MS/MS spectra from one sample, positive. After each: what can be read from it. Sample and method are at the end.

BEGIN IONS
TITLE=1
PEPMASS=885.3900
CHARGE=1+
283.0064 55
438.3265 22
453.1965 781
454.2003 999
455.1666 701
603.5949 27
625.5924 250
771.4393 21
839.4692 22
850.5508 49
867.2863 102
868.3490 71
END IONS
Unassigned. Retention 604 s.

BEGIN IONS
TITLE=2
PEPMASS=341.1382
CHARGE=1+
91.0542 999 C7H7+
95.0491 90 C6H7O+
99.0440 64 C5H7O2+
105.0335 153 C7H5O+
107.0491 665 C7H7O+
111.0439 42 C6H7O2+
113.0597 43 C6H9O2+
119.0491 44 C8H7O+
129.0545 57 C6H9O3+
133.0644 35
143.0853 43 C11H11+ (loss of C9H10O5)
147.0798 33
151.0388 33
171.0802 44 C12H11O+ (loss of C8H10O4)
175.0753 116 C11H11O2+ (loss of C9H10O3)
179.0701 401 C10H11O3+ (loss of C10H10O2)
197.0957 90 C14H13O+ (loss of C6H8O4)
235.0957 30
297.1477 33
323.1635 72
323.2016 61
324.9863 131
END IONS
C20H21O5+; most likely C20H20O5 as [M+H]+. No structure assigned. Retention 614 s.

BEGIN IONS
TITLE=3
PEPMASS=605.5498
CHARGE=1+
93.0700 75 C7H9+
95.0855 616 C7H11+
96.0888 23
97.1011 345 C7H13+
107.0854 63 C8H11+
109.1011 400 C8H13+
111.1168 189 C8H15+
121.1011 258 C9H13+
123.1167 223 C9H15+
125.1323 34 C9H17+
135.1167 263 C10H15+
137.1323 102 C10H17+
149.1323 137 C11H17+
151.1479 63 C11H19+
153.1274 37
163.1479 50 C12H19+
165.1635 53 C12H21+
177.1641 25 C13H21+
247.2417 100 C18H31+
265.2522 241 C18H33O+
267.2679 66 C18H35O+
605.5490 999 precursor
END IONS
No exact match. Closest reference: DG 34:1 ([M+H-H2O]+ 577.5190), shifted by +28.0313 (+C2H4). (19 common, 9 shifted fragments) That gives C39H73O4+. The formula is firmer than the structure. Retention 651 s.

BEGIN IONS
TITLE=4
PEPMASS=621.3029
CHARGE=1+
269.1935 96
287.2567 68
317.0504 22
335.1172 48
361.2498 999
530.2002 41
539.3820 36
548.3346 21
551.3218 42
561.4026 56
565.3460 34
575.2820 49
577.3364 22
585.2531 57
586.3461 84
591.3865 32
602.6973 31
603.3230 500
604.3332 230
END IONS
No annotation. Retention 666 s.

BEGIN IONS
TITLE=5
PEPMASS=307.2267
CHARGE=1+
107.0492 45 C7H7O+
107.0855 26
109.1012 26
145.0859 47 C7H13O3+ (loss of C12H18)
145.1012 33
149.0596 52 C9H9O2+ (loss of C10H22O)
163.1118 380 C11H15O+ (loss of C8H16O2)
177.0911 77 C11H13O2+ (loss of C8H18O)
203.1796 23
215.1431 24
229.1952 45 C17H25+ (loss of C2H6O3)
231.1745 64 C16H23O+ (loss of C3H8O2)
233.1536 999 C15H21O2+ (loss of C4H10O)
243.2109 59 C18H27+ (loss of CH2O2 + H2O)
251.0469 118
251.1274 45
253.1952 20
271.2057 155 C19H27O+ (loss of 2 H2O)
289.1609 23
289.2162 131 C19H29O2+ (loss of H2O)
307.2260 59 precursor
END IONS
The ion is C19H31O3+. Retention 715 s.

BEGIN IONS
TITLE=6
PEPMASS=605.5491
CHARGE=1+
93.0699 64 C7H9+
95.0855 595 C7H11+
97.1011 333 C7H13+
107.0854 69 C8H11+
109.1011 433 C8H13+
111.1168 191 C8H15+
121.1011 271 C9H13+
123.1167 219 C9H15+
125.1326 37 C9H17+
135.1167 236 C10H15+
137.1323 93 C10H17+
149.1322 139 C11H17+
151.1479 67 C11H19+
153.1269 33 C10H17O+
163.1479 52 C12H19+
165.1637 57 C12H21+
179.1793 22
247.2413 111 C18H31+
249.2569 23
265.2521 238 C18H33O+
267.2679 78 C18H35O+
605.5491 999 precursor
END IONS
C39H73O4+; most likely C39H74O5 as [M+H-H2O]+. No structure assigned. Likely class: Glycerolipids. Retention 739 s.

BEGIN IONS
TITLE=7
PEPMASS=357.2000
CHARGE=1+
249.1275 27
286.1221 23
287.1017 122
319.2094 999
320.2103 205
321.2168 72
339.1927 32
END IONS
No confident match or formula. Retention 754 s.

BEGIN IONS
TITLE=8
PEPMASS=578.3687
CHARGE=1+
95.0856 45 C7H11+
109.1012 30
195.1379 29
306.2062 158 C18H28NO3+
324.2169 999 C18H30NO4+
342.2273 197 C18H32NO5+
532.3634 142 C31H50NO6+ (loss of CH2O2)
542.3495 23
560.3569 96 C32H50NO7+ (loss of H2O)
578.3691 396 precursor
END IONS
Precursor ion composition C32H52NO8+; no structure assigned. Retention 764 s.

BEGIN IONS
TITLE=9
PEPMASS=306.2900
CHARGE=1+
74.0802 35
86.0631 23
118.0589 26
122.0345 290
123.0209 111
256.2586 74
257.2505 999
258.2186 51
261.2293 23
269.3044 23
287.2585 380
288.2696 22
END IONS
Unassigned. Retention 784 s.

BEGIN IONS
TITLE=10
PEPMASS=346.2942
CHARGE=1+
104.0705 261 C4H10NO2+
120.0656 16
122.0810 85 C4H12NO3+
160.0965 43 C7H14NO3+ (loss of C12H26O)
164.0915 532 C6H14NO4+ (loss of C13H26)
225.2210 42 C15H29O+ (loss of C4H11NO3)
245.1504 16
260.2581 51 C15H34NO2+ (loss of C4H6O2)
298.2740 18
346.2944 999 precursor
END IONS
The ion is C19H40NO4+. Retention 789 s.

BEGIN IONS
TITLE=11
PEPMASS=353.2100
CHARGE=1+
119.0854 10 C9H11+
133.0646 26 C9H9O+
175.1115 6 C12H15O+ (loss of C11H14O2)
195.1378 25 C12H19O2+ (loss of C11H10O)
229.1224 16 C15H17O2+ (loss of C8H12O)
243.1382 5 C16H19O2+ (loss of C7H10O)
245.1157 6 C15H17O3+ (loss of C8H12)
255.1376 119 C17H19O2+ (loss of C6H10O)
267.1364 6 C18H19O2+ (loss of C5H10O)
269.1534 13 C18H21O2+ (loss of C5H8O)
279.1350 10
281.1725 5
293.1895 31 C21H25O+ (loss of C2H4O2)
296.1404 30 C19H20O3+•
297.1465 116
297.1774 9
307.2047 7 C22H27O+ (loss of CH2O2)
309.1850 7 C21H25O2+ (loss of C2H4O)
311.2001 122 C21H27O2+ (loss of C2H2O)
325.2153 10 C22H29O2+ (loss of CO)
335.1994 62 C23H27O2+ (loss of H2O)
353.2104 999 precursor
END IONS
The ion is C23H29O3+. Retention 807 s.

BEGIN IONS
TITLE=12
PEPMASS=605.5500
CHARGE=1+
93.0696 65 C7H9+
95.0854 631 C7H11+
97.1010 387 C7H13+
109.1010 565 C8H13+
111.1167 169 C8H15+
121.1010 247 C9H13+
123.1168 262 C9H15+
135.0817 61
135.1164 197 C10H15+
137.1327 119 C10H17+
149.1326 115 C11H17+
151.1474 57 C11H19+
163.1477 70 C12H19+
221.1167 70 C13H17O3+
247.2431 81
265.2524 226 C18H33O+
267.2680 77 C18H35O+
273.0796 48
304.2859 108
491.2402 52
499.1570 93
605.5489 999 precursor
END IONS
The ion is C39H73O4+. Likely class: Glycerolipids. Retention 808 s.

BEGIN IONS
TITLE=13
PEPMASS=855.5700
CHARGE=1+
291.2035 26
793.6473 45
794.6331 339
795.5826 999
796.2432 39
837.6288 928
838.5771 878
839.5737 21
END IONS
No confident match or formula. Retention 835 s.

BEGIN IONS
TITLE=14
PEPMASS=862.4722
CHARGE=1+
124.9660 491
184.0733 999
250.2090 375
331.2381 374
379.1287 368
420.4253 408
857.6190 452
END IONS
Unassigned. Retention 837 s.

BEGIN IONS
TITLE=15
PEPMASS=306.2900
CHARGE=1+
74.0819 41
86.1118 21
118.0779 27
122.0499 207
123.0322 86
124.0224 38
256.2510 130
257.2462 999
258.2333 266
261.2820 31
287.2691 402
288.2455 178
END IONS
Not annotated. Retention 860 s.

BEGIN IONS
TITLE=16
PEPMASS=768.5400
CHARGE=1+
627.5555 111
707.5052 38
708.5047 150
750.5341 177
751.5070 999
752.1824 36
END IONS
Unassigned. Retention 867 s.

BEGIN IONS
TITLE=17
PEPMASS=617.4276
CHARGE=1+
115.0749 55
121.0646 360 C8H9O+
131.0700 47
133.0856 999 C6H13O3+
135.0804 49
147.0800 198 C10H11O+
149.0957 101 C10H13O+
163.1119 87
165.0908 292 C10H13O2+
173.0947 24
175.0947 26
177.1118 145 C8H17O4+
191.1059 42
193.1224 34
209.1166 67
247.2051 625 C17H27O+
273.2227 39
289.2552 20
291.2312 667 C19H31O2+
305.9792 37
END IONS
Level 3: C33H60O10 | [M+H]+ | Nonoxynol-9 or isomer | CCCCCCCCCc1ccc(OCCOCCOCCOCCOCCOCCOCCOCCOCCO)cc1. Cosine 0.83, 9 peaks. Retention 871 s.

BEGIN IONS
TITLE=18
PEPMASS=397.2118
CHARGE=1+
119.0854 92 C9H11+
133.0646 126 C9H9O+
135.0803 28
207.1013 15
297.1223 736 C17H17N2O3+ (loss of C6H12O)
343.2237 20
361.2348 39
367.1999 32 C22H27N2O3+ (loss of CH2O)
379.1999 77 C23H27N2O3+ (loss of H2O)
397.2108 999 precursor
END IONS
Best ion formula, uncertain: C23H29N2O4+. Retention 924 s.

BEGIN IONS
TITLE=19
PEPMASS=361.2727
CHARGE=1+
91.0541 434 C7H7+
93.0699 491 C7H9+
95.0854 571 C7H11+
97.0648 166 C6H9O+
101.0596 234 C5H9O2+
105.0698 426 C8H9+
107.0854 355 C8H11+
109.1011 276 C8H13+
117.0697 256 C9H9+
119.0853 681 C9H11+
121.1011 409 C9H13+
129.0544 539 C6H9O3+
131.0853 283 C10H11+
133.1010 472 C10H13+
135.1167 202 C10H15+
145.1009 213 C11H13+
147.1165 276 C11H15+
157.1011 195 C12H13+
171.1164 192 C13H15+ (loss of C10H22O3)
203.1792 385 C15H23+ (loss of C8H14O3)
269.2251 179 C20H29+ (loss of C3H8O3)
361.2722 999 precursor
END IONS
The ion is C23H37O3+. Retention 944 s.

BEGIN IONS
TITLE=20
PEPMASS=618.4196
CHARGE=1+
93.0701 43 C7H9+
117.0545 120 C5H9O3+
121.0646 750 C8H9O+
121.9101 33
123.0793 37
133.0856 620 C6H13O3+
135.0802 66 C9H11O+
147.0799 324 C10H11O+
149.0956 135 C10H13O+
163.1120 105 C11H15O+
165.0907 498 C10H13O2+
177.1113 89 C8H17O4+
177.1296 34
191.1060 49 C12H15O2+
193.1224 47 C12H17O2+
205.1066 106 C9H17O5+
209.1176 105 C12H17O3+
221.1521 38
247.2050 999 C17H27O+
291.2312 810 C19H31O2+
420.6808 32
455.7091 34
END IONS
C32H60NO10+; most likely C32H56O10 as [M+NH4]+. No structure assigned. Likely class: Benzene and substituted derivatives. Retention 948 s.
Structure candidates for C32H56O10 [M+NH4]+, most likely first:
48% CCCCCCCCCc1ccc(OCCOCCOCCOCCOCCOCCOCCOCCC(=O)O)cc1
6% CCCCCCCCCc1ccc(OCCOCCOCCOCCOCCOCCOCCOCC(=O)OC)cc1
46% not listed

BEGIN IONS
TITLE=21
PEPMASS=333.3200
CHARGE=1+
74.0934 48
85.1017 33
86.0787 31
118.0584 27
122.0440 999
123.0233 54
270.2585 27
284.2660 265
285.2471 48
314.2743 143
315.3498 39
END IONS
Unknown. Retention 964 s.

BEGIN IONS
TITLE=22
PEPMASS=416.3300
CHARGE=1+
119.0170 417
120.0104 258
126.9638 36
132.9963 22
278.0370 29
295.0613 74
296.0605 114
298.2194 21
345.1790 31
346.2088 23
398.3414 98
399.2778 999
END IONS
No annotation. Retention 982 s.

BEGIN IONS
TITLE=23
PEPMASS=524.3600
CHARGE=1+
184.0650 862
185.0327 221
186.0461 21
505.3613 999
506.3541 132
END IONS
No confident match or formula. Retention 1046 s.

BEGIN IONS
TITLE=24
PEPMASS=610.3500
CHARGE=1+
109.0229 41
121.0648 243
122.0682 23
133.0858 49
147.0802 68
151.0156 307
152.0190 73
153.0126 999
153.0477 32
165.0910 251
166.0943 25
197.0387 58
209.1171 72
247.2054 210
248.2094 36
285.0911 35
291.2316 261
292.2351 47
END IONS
Unknown. Retention 1047 s.

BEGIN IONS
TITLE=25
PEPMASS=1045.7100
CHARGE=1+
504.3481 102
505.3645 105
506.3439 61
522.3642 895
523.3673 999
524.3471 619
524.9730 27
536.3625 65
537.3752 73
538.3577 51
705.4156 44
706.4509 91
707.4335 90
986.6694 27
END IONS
No confident match or formula. Retention 1057 s.

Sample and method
Sample origin: Homo sapiens
Acquired on: LTQ Orbitrap Velos
Preparation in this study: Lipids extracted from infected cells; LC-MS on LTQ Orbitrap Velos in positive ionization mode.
Strain: 2B4
Material: cells
Method: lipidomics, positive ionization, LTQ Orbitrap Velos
Time: 0 h post-infection
Dose: MOI 5
Treatment: icSARS-CoV delta ORF6 mutant infection
Title: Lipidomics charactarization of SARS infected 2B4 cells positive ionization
